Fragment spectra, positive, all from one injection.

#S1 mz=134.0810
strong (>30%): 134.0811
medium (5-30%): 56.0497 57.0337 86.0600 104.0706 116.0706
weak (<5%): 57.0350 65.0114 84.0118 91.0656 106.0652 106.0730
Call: Unassigned. Eluted at 6.5 min.

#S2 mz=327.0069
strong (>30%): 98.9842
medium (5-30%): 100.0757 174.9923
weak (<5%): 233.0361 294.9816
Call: Unassigned. Eluted at 6.7 min.

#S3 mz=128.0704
strong (>30%): 128.0705 [C6H10NO2+ precursor]
medium (5-30%): 69.0335 [C4H5O+ (loss of C2H5NO)] 82.0651 [C5H8N+ (loss of CH2O2)] 83.0855 100.0757 [C5H10NO+ (loss of CO)]
weak (<5%): 55.0543 [C4H7+ (loss of C2H3NO2)] 69.9615 71.0491 [C4H7O+ (loss of C2H3NO)] 72.0443 [C3H6NO+ (loss of C3H4O)] 86.0601 [C4H8NO+ (loss of C2H2O)] 110.0599 [C6H8NO+ (loss of H2O)]
Call: Ion formula C6H10NO2+; adduct and structure open. Eluted at 6.9 min.

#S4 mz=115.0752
strong (>30%): 69.0699 [C5H9+ (loss of CH2O2)] 87.0441 [C4H7O2+ (loss of C2H4)] 97.0649 [C6H9O+ (loss of H2O)]
medium (5-30%): 55.0180 [C3H3O+ (loss of C3H8O)] 55.0544 [C4H7+ (loss of C2H4O2)] 57.0336 [C3H5O+ (loss of C3H6O)] 59.0494 [C3H7O+ (loss of C3H4O)] 70.0733 72.0445 73.0647 [C4H9O+ (loss of C2H2O)] 80.0575 83.0491 [C5H7O+ (loss of CH4O)] 87.0917 97.0841
Call: Likely formula C6H10O2 ([M+H]+, ion C6H11O2+). Eluted at 7.2 min.
Chance of each structure for C6H10O2 [M+H]+: 0.26 Caprolactone, O=C1CCCCCO1 | 0.09 3-hexenoic acid, CCC=CCC(=O)O | 0.04 5-Hexanolide, CC1CCCC(=O)O1 | 0.04 4-Methyl-2-pentenoic acid, CC(C)C=CC(=O)O | 0.57 other

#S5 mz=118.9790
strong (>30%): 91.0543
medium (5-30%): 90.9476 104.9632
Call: No confident match or formula. Eluted at 7.3 min.

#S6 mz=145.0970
strong (>30%): 86.0600 [C4H8NO+ (loss of C2H5NO)]
medium (5-30%): 85.0760 [C4H9N2+ (loss of C2H4O2)] 103.0865 [C4H11N2O+ (loss of C2H2O)] 130.9818
weak (<5%): 127.0866 [C6H11N2O+ (loss of H2O)]
Call: Ion formula C6H13N2O2+; adduct and structure open. Class: Carboxylic acids and derivatives. Eluted at 7.8 min.

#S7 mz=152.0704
strong (>30%): 110.0601 [C6H8NO+ (loss of C2H2O)] 152.0706 [C8H10NO2+ precursor]
weak (<5%): 70.0652 [C4H8N+ (loss of C4H2O2)] 108.0113 134.0270 134.0598 [C8H8NO+ (loss of H2O)]
Call: Likely formula C8H9NO2 ([M+H]+, ion C8H10NO2+). Eluted at 8.0 min.
Chance of each structure for C8H9NO2 [M+H]+: 0.36 Acetaminophen, CC(=O)Nc1ccc(O)cc1 | 0.64 other

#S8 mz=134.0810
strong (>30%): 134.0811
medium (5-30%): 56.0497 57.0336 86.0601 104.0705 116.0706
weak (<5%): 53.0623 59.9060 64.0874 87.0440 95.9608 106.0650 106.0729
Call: Not annotated. Eluted at 8.0 min.

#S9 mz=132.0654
strong (>30%): 132.0655 [C5H10NO3+ precursor]
medium (5-30%): 57.0337 [C3H5O+ (loss of C2H5NO2)] 58.0290 [C2H4NO+ (loss of C3H6O2)] 84.0444 [C4H6NO+ (loss of CH4O2)] 86.0600 [C4H8NO+ (loss of CH2O2)] 114.0550 [C5H8NO2+ (loss of H2O)]
weak (<5%): 56.0496 [C3H6N+ (loss of C2H4O3)] 58.0653 [C3H8N+ (loss of C2H2O3)] 61.9991 68.0496 [C4H6N+ (loss of CH2O2 + H2O)] 69.0336 [C4H5O+ (loss of CH5NO2)] 72.0443 [C3H6NO+ (loss of C2H4O2)] 96.0444 [C5H6NO+ (loss of 2 H2O)] 104.0703 [C4H10NO2+ (loss of CO)]
Call: Ion formula C5H10NO3+; adduct and structure open. Eluted at 8.2 min.

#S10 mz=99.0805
strong (>30%): 71.0492 [C4H7O+ (loss of C2H4)] 79.0542 81.0699 [C6H9+ (loss of H2O)] 99.0805 [C6H11O+ precursor]
medium (5-30%): 53.0388 [C4H5+ (loss of C2H6O)] 57.0336 [C3H5O+ (loss of C3H6)] 58.0653 81.0335
weak (<5%): 55.0544 [C4H7+ (loss of C2H4O)]
Call: Ion formula C6H11O+; adduct and structure open. Class: Organooxygen compounds. Eluted at 8.5 min.

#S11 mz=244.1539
strong (>30%): 89.0597 [C4H9O2+] 121.0648 [C8H9O+] 165.0912 [C10H13O2+ (loss of C2H9NO2)]
medium (5-30%): 62.9726 73.9114 74.0967 106.1353 133.0860 [C6H13O3+] 136.1019 139.0747 [C8H11O2+] 227.1279 [C12H19O4+ (loss of NH3)] 244.1542 [C12H22NO4+ precursor]
Call: Ion formula C12H22NO4+; adduct and structure open. Class: Phenol ethers. Eluted at 8.7 min.

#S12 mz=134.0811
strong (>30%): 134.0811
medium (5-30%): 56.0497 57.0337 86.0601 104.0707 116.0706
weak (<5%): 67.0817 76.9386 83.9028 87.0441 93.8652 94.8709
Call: No annotation. Eluted at 8.8 min.

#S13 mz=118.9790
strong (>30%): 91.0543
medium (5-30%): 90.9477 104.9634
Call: Unknown. Eluted at 8.8 min.

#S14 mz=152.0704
strong (>30%): 152.0706 [C8H10NO2+ precursor]
medium (5-30%): 70.0652 [C4H8N+ (loss of C4H2O2)] 108.0113 134.0600 [C8H8NO+ (loss of H2O)]
weak (<5%): 104.9632 105.9638 110.0601 [C6H8NO+ (loss of C2H2O)] 120.0196 [C7H4O2+•] 120.0444 [C7H6NO+ (loss of CH4O)] 122.9737 123.9742 124.0755 [C7H10NO+ (loss of CO)] 134.0270 134.0963
Call: Likely formula C8H9NO2 ([M+H]+, ion C8H10NO2+). Eluted at 8.9 min.

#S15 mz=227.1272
strong (>30%): 89.0597 [C4H9O2+] 121.0648 [C8H9O+]
medium (5-30%): 93.0699 [C7H9+] 95.0491 [C6H7O+] 165.0910 [C10H13O2+ (loss of C2H6O2)] 209.1648 227.1259 [C12H19O4+ precursor]
weak (<5%): 91.0542 [C7H7+] 95.0855 [C7H11+]
Call: Tentative composition C12H19O4+. Eluted at 9.1 min.

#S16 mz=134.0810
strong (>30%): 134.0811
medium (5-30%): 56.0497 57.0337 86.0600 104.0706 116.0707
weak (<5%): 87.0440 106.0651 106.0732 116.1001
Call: Not annotated. Eluted at 9.4 min.

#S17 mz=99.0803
strong (>30%): 71.0492 [C4H7O+ (loss of C2H4)] 81.0699 [C6H9+ (loss of H2O)] 99.0804 [C6H11O+ precursor]
medium (5-30%): 53.0388 [C4H5+ (loss of C2H6O)] 57.0336 [C3H5O+ (loss of C3H6)] 58.0653 79.0543 81.0335
Call: Ion formula C6H11O+; adduct and structure open. Eluted at 9.4 min.

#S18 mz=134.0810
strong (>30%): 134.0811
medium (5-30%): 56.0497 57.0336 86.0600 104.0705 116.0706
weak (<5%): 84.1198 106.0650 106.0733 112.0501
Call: No confident match or formula. Eluted at 9.5 min.

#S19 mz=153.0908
strong (>30%): 84.9597 93.0699 [C7H9+ (loss of C2H4O2)] 111.0804 [C7H11O+ (loss of C2H2O)] 153.0910 [C9H13O2+ precursor]
medium (5-30%): 95.0491 [C6H7O+ (loss of C3H6O)] 104.9482 106.9639 107.0855 [C8H11+ (loss of CH2O2)] 111.0233 125.0389 125.0961 [C8H13O+ (loss of CO)] 135.0804 [C9H11O+ (loss of H2O)] 135.1168 139.0182
Call: Ion formula C9H13O2+; adduct and structure open. Eluted at 9.5 min.

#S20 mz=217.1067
strong (>30%): 111.0441 [C6H7O2+] 155.0703 [C8H11O3+ (loss of C2H6O2)] 173.0809 [C8H13O4+ (loss of C2H4O)] 217.1063 [C10H17O5+ precursor]
medium (5-30%): 83.0492 [C5H7O+] 89.0597 [C4H9O2+] 101.0598 [C5H9O2+] 129.0546 [C6H9O3+ (loss of C4H8O2)] 199.0966 [C10H15O4+ (loss of H2O)]
weak (<5%): 83.0855 [C6H11+]
Call: Ion formula C10H17O5+; adduct and structure open. Eluted at 9.8 min.

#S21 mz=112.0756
strong (>30%): 69.0335 [C4H5O+ (loss of C2H5N)] 112.0757 [C6H10NO+ precursor]
medium (5-30%): 69.0699 [C5H9+ (loss of HNCO)] 84.0808 [C5H10N+ (loss of CO)]
Call: Ion formula C6H10NO+; adduct and structure open. Class: Pyrrolidines. Eluted at 10.1 min.

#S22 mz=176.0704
strong (>30%): 176.0706 [C10H10NO2+ precursor]
medium (5-30%): 108.0443 [C6H6NO+ (loss of C4H4O)] 126.0549 [C6H8NO2+ (loss of C4H2)]
weak (<5%): 84.9597 117.9796 128.0703 140.0704 143.9984 148.0757 [C9H10NO+ (loss of CO)] 148.0966 158.0812 161.0961 162.0137
Call: Ion formula C10H10NO2+; adduct and structure open. Eluted at 10.1 min.

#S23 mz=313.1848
strong (>30%): 57.0336 [C3H5O+] 89.0597 [C4H9O2+] 101.0598 [C5H9O2+] 145.0859 [C7H13O3+]
medium (5-30%): 59.0493 [C3H7O+] 107.0703 [C4H11O3+] 133.0859 [C6H13O3+] 299.0110 299.0610
weak (<5%): 207.1228 [C9H19O5+]
Call: Likely formula C13H28O8 ([M+H]+, ion C13H29O8+). Eluted at 10.1 min.
Chance of each structure for C13H28O8 [M+H]+: 0.13 OCCOCCOCCOCC(O)COCCOCCO (in silico) | 0.08 OCCOCCOCCOCC(CO)OCCOCCO | 0.04 OCCOCCOCC(COCCO)OCCOCCO | 0.03 pentaerythritol ethoxylate (3/4 EO/OH), OCCOCC(COCCO)(COCCO)COCCO | 0.72 other

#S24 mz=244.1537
strong (>30%): 89.0597 [C4H9O2+] 121.0648 [C8H9O+] 165.0912 [C10H13O2+ (loss of C2H9NO2)]
medium (5-30%): 75.0021 79.0154 93.0703 [C7H9+] 133.0860 [C6H13O3+] 140.9245 195.9671 227.1273 [C12H19O4+ (loss of NH3)] 244.1551 [C12H22NO4+ precursor]
Call: Ion formula C12H22NO4+; adduct and structure open. Class: Phenol ethers. Eluted at 10.3 min.

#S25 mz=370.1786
strong (>30%): 242.0479 [C10H12NO4S+] 370.1790 [C17H28N3O4S+ precursor]
medium (5-30%): 112.1121 [C7H14N+]
Call: [M+H]+ of C17H27N3O4S: Amisulpride, CCN1CCCC1CNC(=O)c1cc(S(=O)(=O)CC)c(N)cc1OC. Eluted at 10.7 min.
Chance of each structure for C17H27N3O4S [M+H]+: 0.97 Amisulpride, CCN1CCCC1CNC(=O)c1cc(S(=O)(=O)CC)c(N)cc1OC | 0.03 other

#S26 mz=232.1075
strong (>30%): 83.0604 [C4H7N2+] 204.1131 [C11H14N3O+ (loss of CO)] 214.0974 [C12H12N3O+ (loss of H2O)] 232.1078 [C12H14N3O2+ precursor]
medium (5-30%): 56.0497 [C3H6N+] 58.0653 85.0762 [C4H9N2+] 94.0650 [C6H8N+] 104.0495 [C7H6N+] 159.0916 [C10H11N2+ (loss of C2H3NO2)] 187.0866 [C11H11N2O+ (loss of CH3NO)]
weak (<5%): 173.0712 [C10H9N2O+ (loss of C2H5NO)]
Call: C12H13N3O2, seen as [M+H]+. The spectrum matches 4-Formylaminoantipyrine, Cc1c(NC=O)c(=O)n(-c2ccccc2)n1C (MSI level 2). Belongs to Organoheterocyclic compounds / Azoles. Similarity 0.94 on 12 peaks. Eluted at 10.7 min.

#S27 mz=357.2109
strong (>30%): 89.0597 [C4H9O2+] 101.0597 [C5H9O2+] 133.0859 [C6H13O3+] 145.0859 [C7H13O3+]
medium (5-30%): 57.0336 [C3H5O+] 87.0440 [C4H7O2+] 151.0964 [C6H15O4+]
weak (<5%): 59.0493 [C3H7O+] 107.0702 [C4H11O3+]
Call: Likely formula C15H32O9 ([M+H]+, ion C15H33O9+). Class: Glycerolipids. Eluted at 10.7 min.
Chance of each structure for C15H32O9 [M+H]+: 0.10 1,3-bis[2-[2-(2-hydroxyethoxy)ethoxy]ethoxy]propan-2-ol, OCCOCCOCCOCC(O)COCCOCCOCCO | 0.07 OCCOCCOCCOCCOCC(O)COCCOCCO (in silico) | 0.83 other

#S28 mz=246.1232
strong (>30%): 204.1131 [C11H14N3O+ (loss of C2H2O)] 228.1129 [C13H14N3O+ (loss of H2O)]
medium (5-30%): 83.0604 [C4H7N2+] 104.0495 [C7H6N+] 246.1235 [C13H16N3O2+ precursor]
Call: Putatively 4-Acetamidoantipyrine (C13H15N3O2, [M+H]+): CC(=O)Nc1c(C)n(C)n(-c2ccccc2)c1=O. Eluted at 10.9 min.

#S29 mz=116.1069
strong (>30%): 56.0496 [C3H6N+ (loss of C3H8O)] 60.0445 [C2H6NO+ (loss of C4H8)] 84.0444 88.0757 [C4H10NO+ (loss of C2H4)] 116.1070 [C6H14NO+ precursor]
medium (5-30%): 57.0700 [C4H9+ (loss of C2H5NO)] 70.0652 [C4H8N+ (loss of C2H6O)] 71.0492 [C4H7O+ (loss of C2H7N)] 74.0600 [C3H8NO+ (loss of C3H6)] 74.0964 [C4H12N+ (loss of C2H2O)] 98.0601 99.0441
weak (<5%): 72.0808 [C4H10N+ (loss of C2H4O)]
Call: Ion formula C6H14NO+; adduct and structure open. Eluted at 10.9 min.

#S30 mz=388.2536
strong (>30%): 89.0597 [C4H9O2+] 133.0859 [C6H13O3+]
medium (5-30%): 177.1122 [C8H17O4+]
Call: Octaethylene glycol, OCCOCCOCCOCCOCCOCCOCCOCCO or a close isomer (C16H34O9, [M+NH4]+). Class: Organooxygen compounds. Eluted at 10.9 min.
Chance of each structure for C16H34O9 [M+NH4]+: 0.46 Octaethylene glycol, OCCOCCOCCOCCOCCOCCOCCOCCO | 0.54 other

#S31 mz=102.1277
strong (>30%): 102.1277 [C6H16N+ precursor]
medium (5-30%): 58.0653 [C3H8N+ (loss of C3H8)] 74.0601 74.0964 [C4H12N+ (loss of C2H4)]
weak (<5%): 56.0497 57.0336 57.0701 [C4H9+ (loss of C2H7N)] 60.0446 72.0808 [C4H10N+ (loss of C2H6)] 84.0443 84.0807 85.0285 85.0649
Call: Ion formula C6H16N+; adduct and structure open. Class: Organonitrogen compounds. May be an in-source fragment. Eluted at 10.9 min.

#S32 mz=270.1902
strong (>30%): 59.0492 [C3H7O+] 89.0597 [C4H9O2+] 103.0754 [C5H11O2+] 133.0858 [C6H13O3+]
medium (5-30%): 62.9487 74.0219 125.0711 147.1015 [C7H15O3+] 177.1124 [C8H17O4+ (loss of C3H11NO2)] 202.9864 212.2560 230.1186 253.1644 [C11H25O6+ (loss of NH3)]
Call: [M+NH4]+ of C11H24O6: 2,5,8,11,14-Pentaoxahexadecan-16-ol, COCCOCCOCCOCCOCCO. Class: Organooxygen compounds. Eluted at 11.2 min.
Chance of each structure for C11H24O6 [M+NH4]+: 0.92 2,5,8,11,14-Pentaoxahexadecan-16-ol, COCCOCCOCCOCCOCCO | 0.08 other

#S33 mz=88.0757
strong (>30%): 88.0757 [C4H10NO+ precursor]
medium (5-30%): 70.0652 [C4H8N+ (loss of H2O)]
weak (<5%): 56.0496 [C3H6N+ (loss of CH4O)] 60.0809 [C3H10N+ (loss of CO)] 72.9981
Call: Ion formula C4H10NO+; adduct and structure open. Eluted at 11.2 min.

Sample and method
MS platform: Q Exactive HF
Study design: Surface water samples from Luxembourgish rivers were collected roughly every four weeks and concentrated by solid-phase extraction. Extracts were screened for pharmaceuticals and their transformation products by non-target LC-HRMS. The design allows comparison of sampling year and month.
Method: LC-HRMS Q Exactive HF, positive mode
Extract: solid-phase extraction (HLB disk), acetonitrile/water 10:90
Material: river surface water
Setting: river, Luxembourg monitoring
Title: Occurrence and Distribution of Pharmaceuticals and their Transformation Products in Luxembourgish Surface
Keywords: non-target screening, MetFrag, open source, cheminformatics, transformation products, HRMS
